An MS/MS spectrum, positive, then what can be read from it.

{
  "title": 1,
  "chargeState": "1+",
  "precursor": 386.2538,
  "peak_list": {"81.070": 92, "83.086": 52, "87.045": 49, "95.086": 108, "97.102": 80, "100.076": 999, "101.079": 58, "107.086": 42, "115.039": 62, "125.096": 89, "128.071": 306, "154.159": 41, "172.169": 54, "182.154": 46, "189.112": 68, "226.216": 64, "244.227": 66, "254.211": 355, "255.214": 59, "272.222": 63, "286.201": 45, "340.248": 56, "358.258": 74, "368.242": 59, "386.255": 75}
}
C20H36NO6+; most likely C20H35NO6 as [M+H]+. No structure assigned. RT = 4.7 min.
Peaks: m/z 81.070 C6H9+; m/z 83.086 C6H11+; m/z 87.045 C4H7O2+; m/z 95.086 C7H11+; m/z 97.102 C7H13+; m/z 100.076 C5H10NO+; m/z 107.086 C8H11+; m/z 115.039 C5H7O3+; m/z 125.096 C8H13O+; m/z 128.071 C6H10NO2+; m/z 154.159 C10H20N+; m/z 172.169 C10H22NO+; m/z 182.154 C11H20NO+; m/z 189.112 C9H17O4+; m/z 226.216 C14H28NO+; m/z 244.227 C14H30NO2+; m/z 254.211 C15H28NO2+; m/z 272.222 C15H30NO3+; m/z 286.201 C15H28NO4+; m/z 340.248 C19H34NO4+; m/z 358.258 C19H36NO5+; m/z 368.242 C20H34NO5+; m/z 386.255 precursor
Possible structures for C20H35NO6 [M+H]+ (probability): CC(=O)CCC(NC(=O)CCCCCCCCCCCCC(=O)O)C(=O)O 0.14; other 0.86

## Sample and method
Source given for the study: environmental samples
Acquired on: Q Exactive
Study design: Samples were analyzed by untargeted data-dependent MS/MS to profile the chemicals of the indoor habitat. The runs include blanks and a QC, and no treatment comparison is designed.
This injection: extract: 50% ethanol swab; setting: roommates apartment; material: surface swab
Dataset: MS Human Habitat Group 4
Repository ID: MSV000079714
